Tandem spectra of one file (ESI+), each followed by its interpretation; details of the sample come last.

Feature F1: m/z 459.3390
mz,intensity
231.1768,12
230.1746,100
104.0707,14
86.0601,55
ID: The ion is C24H47N2O6+. Likely class: Carboxylic acids and derivatives. Elutes at 437 s.
Assigned peaks: 230.1746 C12H24NO3+ | 104.0707 C4H10NO2+ | 86.0601 C4H8NO+

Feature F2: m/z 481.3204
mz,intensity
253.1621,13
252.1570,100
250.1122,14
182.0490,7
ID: The ion is C24H46N2NaO6+. This ion alone may not settle the call. Elutes at 436 s.
Assigned peaks: 252.1570 C12H23NNaO3+

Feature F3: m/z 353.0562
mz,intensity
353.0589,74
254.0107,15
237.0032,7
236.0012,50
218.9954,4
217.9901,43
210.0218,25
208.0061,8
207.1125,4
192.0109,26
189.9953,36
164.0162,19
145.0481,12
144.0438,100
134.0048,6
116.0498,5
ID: Likely formula C18H12N2O4S ([M+H]+, ion C18H13N2O4S+). Likely class: Indoles and derivatives. Elutes at 490 s.
Assigned peaks: 353.0589 precursor | 236.0012 C10H6NO4S+ loss of C8H7N | 210.0218 C9H8NO3S+ loss of C9H5NO | 208.0061 C9H6NO3S+ loss of C9H7NO | 192.0109 C9H6NO2S+ loss of C9H7NO2 | 164.0162 C8H6NOS+ loss of C10H7NO3 | 144.0438 C9H6NO+ | 134.0048 C7H4NS+ | 116.0498 C8H6N+

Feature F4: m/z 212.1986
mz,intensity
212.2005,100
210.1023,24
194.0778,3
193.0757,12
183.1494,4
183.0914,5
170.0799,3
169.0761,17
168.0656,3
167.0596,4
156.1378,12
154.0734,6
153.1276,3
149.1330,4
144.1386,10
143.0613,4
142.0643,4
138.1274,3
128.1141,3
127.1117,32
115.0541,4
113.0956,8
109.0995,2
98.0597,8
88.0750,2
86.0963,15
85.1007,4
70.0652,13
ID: The ion is C13H26NO+. Elutes at 446 s.
Assigned peaks: 212.2005 precursor | 156.1378 C9H18NO+ loss of C4H8 | 153.1276 C10H17O+ loss of C3H9N | 149.1330 C11H17+ loss of C2H9NO | 144.1386 C8H18NO+ loss of C5H8 | 138.1274 C9H16N+ loss of C4H10O | 127.1117 C8H15O+ loss of C5H11N | 113.0956 C7H13O+ loss of C6H13N | 98.0597 C5H8NO+ loss of C8H18 | 88.0750 C4H10NO+ loss of C9H16 | 86.0963 C5H12N+ loss of C8H14O | 85.1007 C6H13+ loss of C7H13NO | 70.0652 C4H8N+ loss of C9H18O

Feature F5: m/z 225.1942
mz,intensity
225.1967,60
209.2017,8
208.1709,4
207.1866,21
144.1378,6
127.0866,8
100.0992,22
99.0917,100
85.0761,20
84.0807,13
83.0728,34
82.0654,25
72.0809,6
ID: The ion is C13H25N2O+. Elutes at 538 s.
Assigned peaks: 225.1967 precursor | 207.1866 C13H23N2+ loss of H2O | 144.1378 C8H18NO+ loss of C5H7N | 127.0866 C6H11N2O+ loss of C7H14 | 99.0917 C5H11N2+ loss of C8H14O | 85.0761 C4H9N2+ loss of C9H16O | 84.0807 C5H10N+ loss of C8H15NO | 82.0654 C5H8N+ loss of C8H17NO | 72.0809 C4H10N+ loss of C9H15NO

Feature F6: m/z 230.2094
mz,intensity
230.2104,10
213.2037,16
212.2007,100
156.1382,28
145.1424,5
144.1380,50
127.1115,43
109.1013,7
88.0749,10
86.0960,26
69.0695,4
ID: Likely formula C13H27NO2 ([M+H]+, ion C13H28NO2+). Likely class: Fatty Acyls. Elutes at 465 s.
Possible structures for C13H27NO2 [M+H]+ (probability): N-(3-hydroxypentyl)octanamide, CCCCCCCC(=O)NCCC(O)CC, p=0.14 | N-(4-hydroxypentyl)octanamide, CCCCCCCC(=O)NCCCC(C)O, p=0.08 | N-(2-hydroxy-3-methylbutyl)octanamide, CCCCCCCC(=O)NCC(O)C(C)C, p=0.05 | something else, p=0.73
Assigned peaks: 230.2104 precursor | 212.2007 C13H26NO+ loss of H2O | 156.1382 C9H18NO+ loss of C4H10O | 144.1380 C8H18NO+ loss of C5H10O | 127.1115 C8H15O+ loss of C5H13NO | 109.1013 C8H13+ loss of C5H15NO2 | 88.0749 C4H10NO+ loss of C9H18O | 86.0960 C5H12N+ loss of C8H16O2 | 69.0695 C5H9+ loss of C8H19NO2

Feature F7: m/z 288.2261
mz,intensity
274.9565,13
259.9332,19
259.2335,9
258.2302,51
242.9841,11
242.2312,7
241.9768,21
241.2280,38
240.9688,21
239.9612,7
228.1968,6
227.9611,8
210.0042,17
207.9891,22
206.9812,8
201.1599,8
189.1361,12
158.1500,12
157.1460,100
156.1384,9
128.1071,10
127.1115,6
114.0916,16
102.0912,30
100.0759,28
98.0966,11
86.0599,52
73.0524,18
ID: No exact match. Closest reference: Fragin, CCCCCCCC(=O)NCC(C(C)C)[N+]([O-])=NO ([M+H]+ 274.2125), shifted by +14.0157 (+CH2). Formula C14H29N3O3, [M+H]+. Suggests one more CH2 (methylated form or homolog). Treat the relationship as a lead only. Elutes at 607 s.
Assigned peaks: 228.1968 C13H26NO2+ loss of CH4N2O | 201.1599 C10H21N2O2+ loss of C4H9NO | 156.1384 C9H18NO+ loss of C5H12N2O2 | 128.1071 C7H14NO+ loss of C7H16N2O2 | 127.1115 C8H15O+ loss of C6H15N3O2 | 114.0916 C6H12NO+ loss of C8H18N2O2 | 102.0912 C5H12NO+ loss of C9H18N2O2 | 100.0759 C5H10NO+ loss of C9H20N2O2 | 98.0966 C6H12N+ loss of C8H18N2O3 | 86.0599 C4H8NO+

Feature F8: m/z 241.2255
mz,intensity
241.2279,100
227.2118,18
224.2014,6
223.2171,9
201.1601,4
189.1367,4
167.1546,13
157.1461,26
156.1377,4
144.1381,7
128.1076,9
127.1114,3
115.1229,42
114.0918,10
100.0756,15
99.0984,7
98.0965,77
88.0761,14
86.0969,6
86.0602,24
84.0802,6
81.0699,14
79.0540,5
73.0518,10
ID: Tentative composition C14H29N2O+. Co-elutes with F7, which gives this ion as a fragment: possibly formed in the source. Elutes at 604 s.
Assigned peaks: 241.2279 precursor | 227.2118 C13H27N2O+ loss of CH2 | 224.2014 C14H26NO+ loss of NH3 | 223.2171 C14H27N2+ loss of H2O | 167.1546 C10H19N2+ loss of C4H10O | 156.1377 C9H18NO+ loss of C5H11N | 144.1381 C8H18NO+ loss of C6H11N | 128.1076 C7H14NO+ loss of C7H15N | 127.1114 C8H15O+ loss of C6H14N2 | 115.1229 C6H15N2+ loss of C8H14O | 114.0918 C6H12NO+ loss of C8H17N | 100.0756 C5H10NO+ loss of C9H19N | 98.0965 C6H12N+ loss of C8H17NO | 88.0761 C4H10NO+ loss of C10H19N | 86.0969 C5H12N+ loss of C9H17NO | 86.0602 C4H8NO+ loss of C10H21N | 84.0802 C5H10N+ loss of C9H19NO | 81.0699 C6H9+ loss of C8H20N2O | 79.0540 C6H7+ loss of C8H22N2O

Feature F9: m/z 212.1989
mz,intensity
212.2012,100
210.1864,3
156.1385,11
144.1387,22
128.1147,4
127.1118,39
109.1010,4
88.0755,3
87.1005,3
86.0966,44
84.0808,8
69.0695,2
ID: Likely formula C13H25NO ([M+H]+, ion C13H26NO+). Elutes at 550 s.
Possible structures for C13H25NO [M+H]+ (probability): C=CCCCNC(=O)CCCCCCC (in silico), p=0.12 | 1-(2-methylpyrrolidin-1-yl)octan-1-one, CCCCCCCC(=O)N1CCCC1C, p=0.04 | something else, p=0.84
Assigned peaks: 212.2012 precursor | 156.1385 C9H18NO+ loss of C4H8 | 144.1387 C8H18NO+ loss of C5H8 | 127.1118 C8H15O+ loss of C5H11N | 109.1010 C8H13+ loss of C5H13NO | 88.0755 C4H10NO+ loss of C9H16 | 86.0966 C5H12N+ loss of C8H14O | 84.0808 C5H10N+ loss of C8H16O | 69.0695 C5H9+ loss of C8H17NO

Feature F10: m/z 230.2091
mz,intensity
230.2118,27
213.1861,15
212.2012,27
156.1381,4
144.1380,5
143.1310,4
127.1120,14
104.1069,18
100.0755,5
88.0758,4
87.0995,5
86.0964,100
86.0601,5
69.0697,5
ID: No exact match. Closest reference: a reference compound, CCCCCCCC(=O)NCCCCCN ([M+H]+ 229.2274), shifted by +0.9840 (+O -HN). Formula C13H27NO2, [M+H]+. Reads as NH replaced by O (such as amide to acid). Treat the relationship as a lead only. Elutes at 492 s.
Assigned peaks: 230.2118 precursor | 212.2012 C13H26NO+ loss of H2O | 156.1381 C9H18NO+ loss of C4H10O | 144.1380 C8H18NO+ loss of C5H10O | 127.1120 C8H15O+ loss of C5H13NO | 104.1069 C5H14NO+ loss of C8H14O | 88.0758 C4H10NO+ loss of C9H18O | 86.0964 C5H12N+ loss of C8H16O2 | 69.0697 C5H9+ loss of C8H19NO2

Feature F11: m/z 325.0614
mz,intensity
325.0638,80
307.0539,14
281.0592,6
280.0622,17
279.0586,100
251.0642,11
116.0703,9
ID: Likely formula C17H12N2O3S ([M+H]+, ion C17H13N2O3S+). Elutes at 447 s.
Assigned peaks: 325.0638 precursor | 307.0539 C17H11N2O2S+ loss of H2O | 279.0586 C16H11N2OS+ loss of CH2O2 | 251.0642 C15H11N2S+ loss of C2H2O3

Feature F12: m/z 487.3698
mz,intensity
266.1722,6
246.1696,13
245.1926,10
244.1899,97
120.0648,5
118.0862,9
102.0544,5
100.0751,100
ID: The ion is C26H51N2O6+. Elutes at 460 s.
Assigned peaks: 246.1696 C12H24NO4+ | 244.1899 C13H26NO3+ | 120.0648 C4H10NO3+ | 118.0862 C5H12NO2+ | 102.0544 C4H8NO2+ | 100.0751 C5H10NO+

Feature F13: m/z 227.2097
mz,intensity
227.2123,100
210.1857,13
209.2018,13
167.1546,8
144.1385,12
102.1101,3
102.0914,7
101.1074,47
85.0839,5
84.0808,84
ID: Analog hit: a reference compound | CCCCCCCC(=O)NCCCCCN | [M+H]+ | delta -2.0157 | -H2. Formula C13H26N2O, [M+H]+. The link is tentative. Elutes at 548 s.
Assigned peaks: 227.2123 precursor | 210.1857 C13H24NO+ loss of NH3 | 144.1385 C8H18NO+ loss of C5H9N | 101.1074 C5H13N2+ loss of C8H14O | 84.0808 C5H10N+ loss of C8H17NO

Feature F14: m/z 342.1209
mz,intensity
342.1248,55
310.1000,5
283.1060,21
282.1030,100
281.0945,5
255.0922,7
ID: Likely formula C21H15N3O2 ([M+H]+, ion C21H16N3O2+). Elutes at 510 s.
Possible structures for C21H15N3O2 [M+H]+ (probability): COC(=O)c1cc2c([nH]c3ccccc32)c(-c2c[nH]c3ccccc23)n1, p=0.45 | COC(=O)c1cc2c([nH]c3ccccc32)c(-c2cc3ccccc3[nH]2)n1, p=0.17 | something else, p=0.38
Assigned peaks: 342.1248 precursor | 282.1030 C19H12N3+ loss of C2H4O2 | 255.0922 C18H11N2+ loss of C3H5NO2

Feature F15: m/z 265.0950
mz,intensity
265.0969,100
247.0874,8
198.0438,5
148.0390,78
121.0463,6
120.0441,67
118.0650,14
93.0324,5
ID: Likely formula C16H12N2O2 ([M+H]+, ion C16H13N2O2+). Elutes at 465 s.
Possible structures for C16H12N2O2 [M+H]+ (probability): O=C1Nc2ccccc2C(=O)N2c3ccccc3CC12, p=0.45 | 2-hydroxy-2-(1H-indol-3-yl)-1H-indol-3-one, O=C1c2ccccc2NC1(O)c1c[nH]c2ccccc12, p=0.04 | something else, p=0.51
Assigned peaks: 265.0969 precursor | 247.0874 C16H11N2O+ loss of H2O | 148.0390 C8H6NO2+ loss of C8H7N | 120.0441 C7H6NO+ loss of C9H7NO | 118.0650 C8H8N+ loss of C8H5NO2

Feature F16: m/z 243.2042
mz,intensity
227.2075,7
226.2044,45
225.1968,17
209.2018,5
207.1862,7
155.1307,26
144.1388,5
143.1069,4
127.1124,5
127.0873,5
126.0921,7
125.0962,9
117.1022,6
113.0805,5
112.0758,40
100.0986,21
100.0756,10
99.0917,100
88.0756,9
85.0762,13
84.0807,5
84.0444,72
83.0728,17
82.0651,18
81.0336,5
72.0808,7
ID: The ion is C13H27N2O2+. This ion alone may not settle the call. Elutes at 539 s.
Assigned peaks: 225.1968 C13H25N2O+ loss of H2O | 207.1862 C13H23N2+ loss of 2 H2O | 144.1388 C8H18NO+ loss of C5H9NO | 143.1069 C8H15O2+ loss of C5H12N2 | 127.1124 C8H15O+ loss of C5H12N2O | 127.0873 C6H11N2O+ loss of C7H16O | 126.0921 C7H12NO+ loss of C6H15NO | 125.0962 C8H13O+ loss of C5H14N2O | 117.1022 C5H13N2O+ loss of C8H14O | 112.0758 C6H10NO+ loss of C7H17NO | 100.0756 C5H10NO+ loss of C8H17NO | 99.0917 C5H11N2+ loss of C8H16O2 | 88.0756 C4H10NO+ loss of C9H17NO | 85.0762 C4H9N2+ loss of C9H18O2 | 84.0807 C5H10N+ loss of C8H17NO2 | 84.0444 C4H6NO+ loss of C9H21NO | 82.0651 C5H8N+ loss of C8H19NO2 | 81.0336 C5H5O+ loss of C8H22N2O | 72.0808 C4H10N+ loss of C9H17NO2

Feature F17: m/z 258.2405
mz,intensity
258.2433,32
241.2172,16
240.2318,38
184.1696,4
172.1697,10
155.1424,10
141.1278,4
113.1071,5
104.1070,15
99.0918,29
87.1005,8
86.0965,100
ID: Likely formula C15H31NO2 ([M+H]+, ion C15H32NO2+). Likely class: Fatty Acyls. Elutes at 585 s.
Possible structures for C15H31NO2 [M+H]+ (probability): N-(4-hydroxypentyl)decanamide, CCCCCCCCCC(=O)NCCCC(C)O, p=0.08 | N-(2-hydroxypentyl)decanamide, CCCCCCCCCC(=O)NCC(O)CCC, p=0.03 | N-(5-hydroxypentyl)decanamide, CCCCCCCCCC(=O)NCCCCCO, p=0.03 | something else, p=0.86
Assigned peaks: 258.2433 precursor | 241.2172 C15H29O2+ loss of NH3 | 240.2318 C15H30NO+ loss of H2O | 184.1696 C11H22NO+ loss of C4H10O | 172.1697 C10H22NO+ loss of C5H10O | 155.1424 C10H19O+ loss of C5H13NO | 141.1278 C9H17O+ loss of C6H15NO | 104.1070 C5H14NO+ loss of C10H18O | 86.0965 C5H12N+ loss of C10H20O2

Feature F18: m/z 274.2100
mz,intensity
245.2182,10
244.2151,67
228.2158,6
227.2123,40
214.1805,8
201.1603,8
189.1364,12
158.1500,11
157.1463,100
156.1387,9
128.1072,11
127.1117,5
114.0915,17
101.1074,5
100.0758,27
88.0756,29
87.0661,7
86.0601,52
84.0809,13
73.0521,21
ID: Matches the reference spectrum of Fragin. Formula C13H27N3O3, ion [M+H]+, structure CCCCCCCC(=O)NCC(C(C)C)[N+]([O-])=NO. Isomers are not excluded. Class: Organic nitrogen compounds > Organonitrogen compounds. Elutes at 548 s.
Assigned peaks: 214.1805 C12H24NO2+ loss of CH4N2O | 201.1603 C10H21N2O2+ loss of C3H7NO | 156.1387 C9H18NO+ loss of C4H10N2O2 | 128.1072 C7H14NO+ loss of C6H14N2O2 | 127.1117 C8H15O+ loss of C5H13N3O2 | 114.0915 C6H12NO+ loss of C7H16N2O2 | 101.1074 C5H13N2+ loss of C8H15NO3 | 100.0758 C5H10NO+ loss of C8H18N2O2 | 88.0756 C4H10NO+ loss of C9H18N2O2 | 86.0601 C4H8NO+ loss of C9H20N2O2 | 84.0809 C5H10N+ loss of C8H18N2O3

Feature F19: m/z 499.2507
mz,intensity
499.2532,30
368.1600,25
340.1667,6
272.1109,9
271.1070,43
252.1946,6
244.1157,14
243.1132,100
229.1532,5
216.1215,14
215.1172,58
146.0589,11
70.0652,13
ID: Likely formula C26H34N4O6 ([M+H]+, ion C26H35N4O6+). Elutes at 473 s.
Assigned peaks: 499.2532 precursor | 368.1600 C20H22N3O4+ loss of C6H13NO2 | 271.1070 C15H15N2O3+ | 252.1946 C15H26NO2+ | 243.1132 C14H15N2O2+ | 229.1532 C11H21N2O3+ | 215.1172 C13H15N2O+ | 146.0589 C7H6N4+• | 70.0652 C4H8N+

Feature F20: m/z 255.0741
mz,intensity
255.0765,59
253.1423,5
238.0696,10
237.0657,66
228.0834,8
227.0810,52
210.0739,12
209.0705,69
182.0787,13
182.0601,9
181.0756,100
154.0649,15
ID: Likely formula C14H10N2O3 ([M+H]+, ion C14H11N2O3+). Elutes at 442 s.
Possible structures for C14H10N2O3 [M+H]+ (probability): 9H-Pyrido(3,4-b)indole-3-carboxylic acid, 1-acetyl-, CC(=O)c1nc(C(=O)O)cc2c1[nH]c1ccccc12, p=0.15 | O=C(O)c1cc2c([nH]c3ccccc32)c(C=CO)n1 (in silico), p=0.10 | something else, p=0.75
Assigned peaks: 255.0765 precursor | 237.0657 C14H9N2O2+ loss of H2O | 227.0810 C13H11N2O2+ loss of CO | 209.0705 C13H9N2O+ loss of CH2O2 | 182.0601 C12H8NO+ loss of C2H3NO2 | 181.0756 C12H9N2+ loss of C2H2O3 | 154.0649 C11H8N+ loss of C3H3NO3

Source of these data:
Source: Burkholderia
Instrument: impact
Genotype: hmgA variant
Strain: Burkholderia cenocepacia J2315 hmgA variant
Medium: LB
Extract: ethyl acetate
Time: 48 h
Data set: Burkholderia trimethoprim LB
Tags: Burkholderia, Trimethoprim
